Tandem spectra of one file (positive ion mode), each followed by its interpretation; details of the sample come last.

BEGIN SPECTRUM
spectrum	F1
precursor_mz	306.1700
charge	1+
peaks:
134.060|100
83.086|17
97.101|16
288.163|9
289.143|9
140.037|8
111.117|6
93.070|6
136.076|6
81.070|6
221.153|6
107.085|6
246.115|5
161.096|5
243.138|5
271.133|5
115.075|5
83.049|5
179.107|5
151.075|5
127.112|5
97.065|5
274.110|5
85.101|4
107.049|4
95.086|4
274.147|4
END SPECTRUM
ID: The ion is C17H24NO4+. Eluted at 7.8 min.
Peak formulas, by exact mass: 81.070 C6H9+ | 83.049 C5H7O+ | 83.086 C6H11+ | 85.101 C6H13+ | 93.070 C7H9+ | 95.086 C7H11+ | 97.065 C6H9O+ | 97.101 C7H13+ | 107.049 C7H7O+ | 107.085 C8H11+ | 111.117 C8H15+ | 115.075 C6H11O2+ | 127.112 C8H15O+ | 134.060 C8H8NO+ | 136.076 C8H10NO+ | 151.075 C9H11O2+ | 161.096 C11H13O+ | 179.107 C11H15O2+ | 221.153 C14H21O2+ (loss of C3H3NO2) | 243.138 C16H19O2+ (loss of CH5NO2) | 271.133 C17H19O3+ (loss of H2O + NH3) | 289.143 C17H21O4+ (loss of NH3)

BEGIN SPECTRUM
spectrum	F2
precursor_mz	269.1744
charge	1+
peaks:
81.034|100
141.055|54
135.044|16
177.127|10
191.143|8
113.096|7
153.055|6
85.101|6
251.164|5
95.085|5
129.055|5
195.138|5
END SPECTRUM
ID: The ion is C15H25O4+. Eluted at 7.8 min.
Peak formulas, by exact mass: 81.034 C5H5O+ | 85.101 C6H13+ | 95.085 C7H11+ | 113.096 C7H13O+ | 129.055 C6H9O3+ | 135.044 C8H7O2+ | 141.055 C7H9O3+ | 153.055 C8H9O3+ | 177.127 C12H17O+ (loss of C3H8O3) | 191.143 C13H19O+ (loss of C2H6O3) | 195.138 C12H19O2+ (loss of C3H6O2) | 251.164 C15H23O3+ (loss of H2O)

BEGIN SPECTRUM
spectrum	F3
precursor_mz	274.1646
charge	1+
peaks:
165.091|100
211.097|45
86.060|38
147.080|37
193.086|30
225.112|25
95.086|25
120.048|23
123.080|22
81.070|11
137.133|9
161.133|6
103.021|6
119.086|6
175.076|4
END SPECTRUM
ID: The ion is C13H24NO5+. Eluted at 7.8 min.
Peak formulas, by exact mass: 81.070 C6H9+ | 95.086 C7H11+ | 119.086 C9H11+ | 123.080 C8H11O+ | 137.133 C10H17+ | 147.080 C10H11O+ | 161.133 C12H17+ | 165.091 C10H13O2+ | 175.076 C11H11O2+ (loss of C2H13NO3) | 193.086 C11H13O3+ (loss of C2H11NO2) | 211.097 C11H15O4+ (loss of C2H9NO) | 225.112 C12H17O4+ (loss of CH7NO)

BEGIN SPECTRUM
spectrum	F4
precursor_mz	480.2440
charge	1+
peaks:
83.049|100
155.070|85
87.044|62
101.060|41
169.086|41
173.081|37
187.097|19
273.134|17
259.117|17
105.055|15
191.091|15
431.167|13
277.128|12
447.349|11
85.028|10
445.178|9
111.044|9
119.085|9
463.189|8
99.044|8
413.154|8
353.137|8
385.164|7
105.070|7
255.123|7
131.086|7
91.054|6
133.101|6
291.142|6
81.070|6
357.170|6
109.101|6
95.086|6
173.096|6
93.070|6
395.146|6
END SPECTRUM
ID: C21H38NO11+; most likely C21H34O11 as [M+NH4]+. No structure assigned. Likely class: Carboxylic acids and derivatives. Eluted at 7.8 min.
Peak formulas, by exact mass: 81.070 C6H9+ | 83.049 C5H7O+ | 85.028 C4H5O2+ | 87.044 C4H7O2+ | 91.054 C7H7+ | 93.070 C7H9+ | 95.086 C7H11+ | 99.044 C5H7O2+ | 101.060 C5H9O2+ | 105.055 C4H9O3+ | 105.070 C8H9+ | 109.101 C8H13+ | 111.044 C6H7O2+ | 119.085 C9H11+ | 131.086 C10H11+ | 133.101 C10H13+ | 155.070 C8H11O3+ | 169.086 C9H13O3+ | 173.081 C8H13O4+ | 173.096 C12H13O+ | 187.097 C9H15O4+ | 191.091 C8H15O5+ | 255.123 C13H19O5+ | 259.117 C12H19O6+ | 273.134 C13H21O6+ | 277.128 C12H21O7+

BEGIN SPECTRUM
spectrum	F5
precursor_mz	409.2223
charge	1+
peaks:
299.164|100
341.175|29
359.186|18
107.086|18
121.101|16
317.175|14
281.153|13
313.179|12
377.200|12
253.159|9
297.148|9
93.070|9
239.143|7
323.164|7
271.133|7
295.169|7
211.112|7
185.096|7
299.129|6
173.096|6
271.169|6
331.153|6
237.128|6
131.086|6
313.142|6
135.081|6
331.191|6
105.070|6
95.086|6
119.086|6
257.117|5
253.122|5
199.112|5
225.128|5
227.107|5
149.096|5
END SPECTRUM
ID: C22H33O7+; most likely C22H32O7 as [M+H]+. No structure assigned. Eluted at 7.9 min.
Peak formulas, by exact mass: 93.070 C7H9+ | 95.086 C7H11+ | 105.070 C8H9+ | 107.086 C8H11+ | 119.086 C9H11+ | 121.101 C9H13+ | 131.086 C10H11+ | 135.081 C9H11O+ | 149.096 C10H13O+ | 173.096 C12H13O+ | 185.096 C13H13O+ | 199.112 C14H15O+ | 211.112 C15H15O+ | 271.169 C18H23O2+ | 281.153 C19H21O2+ | 295.169 C20H23O2+ | 297.148 C19H21O3+ | 299.164 C19H23O3+ | 313.142 C19H21O4+ (loss of C3H12O3) | 313.179 C20H25O3+ (loss of C2H8O4) | 317.175 C19H25O4+ (loss of C3H8O3) | 323.164 C21H23O3+ (loss of CH10O4) | 331.153 C19H23O5+ (loss of C3H10O2) | 331.191 C20H27O4+ (loss of C2H6O3) | 341.175 C21H25O4+ (loss of CH8O3) | 359.186 C21H27O5+ (loss of CH6O2)

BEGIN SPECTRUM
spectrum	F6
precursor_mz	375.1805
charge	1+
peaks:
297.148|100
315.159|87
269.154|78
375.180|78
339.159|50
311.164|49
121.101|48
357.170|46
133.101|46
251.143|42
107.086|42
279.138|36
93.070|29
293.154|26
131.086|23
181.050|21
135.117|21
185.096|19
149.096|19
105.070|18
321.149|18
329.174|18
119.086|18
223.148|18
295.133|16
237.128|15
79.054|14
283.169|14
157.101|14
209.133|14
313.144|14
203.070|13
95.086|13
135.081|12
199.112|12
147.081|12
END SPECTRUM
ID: The ion is C21H27O6+. Eluted at 7.9 min.
Peak formulas, by exact mass: 79.054 C6H7+ | 93.070 C7H9+ | 95.086 C7H11+ | 105.070 C8H9+ | 107.086 C8H11+ | 119.086 C9H11+ | 121.101 C9H13+ | 131.086 C10H11+ | 133.101 C10H13+ | 135.081 C9H11O+ | 135.117 C10H15+ | 147.081 C10H11O+ | 149.096 C10H13O+ | 157.101 C12H13+ | 181.050 C9H9O4+ | 185.096 C13H13O+ | 199.112 C14H15O+ | 203.070 C12H11O3+ | 209.133 C16H17+ | 223.148 C17H19+ | 237.128 C17H17O+ | 251.143 C18H19O+ | 269.154 C18H21O2+ | 279.138 C19H19O2+ (loss of C2H8O4) | 283.169 C19H23O2+ (loss of C2H4O4) | 293.154 C20H21O2+ (loss of CH6O4) | 295.133 C19H19O3+ (loss of C2H8O3) | 297.148 C19H21O3+ (loss of C2H6O3) | 311.164 C20H23O3+ (loss of CH2O2 + H2O) | 313.144 C19H21O4+ (loss of C2H6O2) | 315.159 C19H23O4+ (loss of C2H4O2) | 321.149 C21H21O3+ (loss of 3 H2O) | 329.174 C20H25O4+ (loss of CH2O2) | 339.159 C21H23O4+ (loss of 2 H2O) | 357.170 C21H25O5+ (loss of H2O) | 375.180 C21H27O6+ precursor

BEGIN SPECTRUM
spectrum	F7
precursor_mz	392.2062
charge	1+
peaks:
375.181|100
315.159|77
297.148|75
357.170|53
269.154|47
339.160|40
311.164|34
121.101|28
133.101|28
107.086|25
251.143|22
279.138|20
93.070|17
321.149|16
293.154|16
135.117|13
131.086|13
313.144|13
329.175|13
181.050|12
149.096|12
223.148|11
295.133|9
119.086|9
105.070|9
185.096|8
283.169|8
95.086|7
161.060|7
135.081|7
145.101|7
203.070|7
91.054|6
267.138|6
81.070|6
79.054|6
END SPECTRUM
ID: C21H30NO6+; most likely C21H26O6 as [M+NH4]+. No structure assigned. Eluted at 7.9 min.
Peak formulas, by exact mass: 79.054 C6H7+ | 81.070 C6H9+ | 91.054 C7H7+ | 93.070 C7H9+ | 95.086 C7H11+ | 105.070 C8H9+ | 107.086 C8H11+ | 119.086 C9H11+ | 121.101 C9H13+ | 131.086 C10H11+ | 133.101 C10H13+ | 135.081 C9H11O+ | 135.117 C10H15+ | 145.101 C11H13+ | 149.096 C10H13O+ | 161.060 C10H9O2+ | 181.050 C9H9O4+ | 185.096 C13H13O+ | 203.070 C12H11O3+ | 223.148 C17H19+ | 251.143 C18H19O+ | 267.138 C18H19O2+ | 269.154 C18H21O2+ | 279.138 C19H19O2+ | 283.169 C19H23O2+ | 293.154 C20H21O2+ (loss of CH9NO4) | 295.133 C19H19O3+ (loss of C2H11NO3) | 297.148 C19H21O3+ (loss of C2H9NO3) | 311.164 C20H23O3+ (loss of CH7NO3) | 313.144 C19H21O4+ (loss of C2H9NO2) | 315.159 C19H23O4+ (loss of C2H7NO2) | 321.149 C21H21O3+ (loss of H9NO3) | 329.175 C20H25O4+ (loss of CH5NO2) | 339.160 C21H23O4+ (loss of 2 H2O + NH3) | 357.170 C21H25O5+ (loss of H2O + NH3) | 375.181 C21H27O6+ (loss of NH3)

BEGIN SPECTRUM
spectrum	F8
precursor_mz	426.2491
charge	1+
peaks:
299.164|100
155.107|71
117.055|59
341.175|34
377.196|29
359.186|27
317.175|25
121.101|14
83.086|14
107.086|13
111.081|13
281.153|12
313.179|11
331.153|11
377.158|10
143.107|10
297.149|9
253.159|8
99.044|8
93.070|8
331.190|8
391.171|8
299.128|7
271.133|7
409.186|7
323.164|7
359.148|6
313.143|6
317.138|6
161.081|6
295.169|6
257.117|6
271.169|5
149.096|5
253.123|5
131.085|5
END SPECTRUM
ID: C22H36NO7+; most likely C22H32O7 as [M+NH4]+. No structure assigned. Eluted at 7.9 min.
Peak formulas, by exact mass: 83.086 C6H11+ | 93.070 C7H9+ | 99.044 C5H7O2+ | 107.086 C8H11+ | 111.081 C7H11O+ | 117.055 C5H9O3+ | 121.101 C9H13+ | 131.085 C10H11+ | 143.107 C8H15O2+ | 149.096 C10H13O+ | 155.107 C9H15O2+ | 161.081 C7H13O4+ | 281.153 C19H21O2+ | 295.169 C20H23O2+ | 297.149 C19H21O3+ | 299.164 C19H23O3+ | 313.143 C19H21O4+ | 313.179 C20H25O3+ | 317.175 C19H25O4+ | 323.164 C21H23O3+ | 331.153 C19H23O5+ (loss of C3H13NO2) | 331.190 C20H27O4+ (loss of C2H9NO3) | 341.175 C21H25O4+ (loss of CH11NO3) | 359.186 C21H27O5+ (loss of CH9NO2) | 377.196 C21H29O6+ (loss of CH7NO)

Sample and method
Source given for the study: environmental samples
Mass spectrometer: Q Exactive
This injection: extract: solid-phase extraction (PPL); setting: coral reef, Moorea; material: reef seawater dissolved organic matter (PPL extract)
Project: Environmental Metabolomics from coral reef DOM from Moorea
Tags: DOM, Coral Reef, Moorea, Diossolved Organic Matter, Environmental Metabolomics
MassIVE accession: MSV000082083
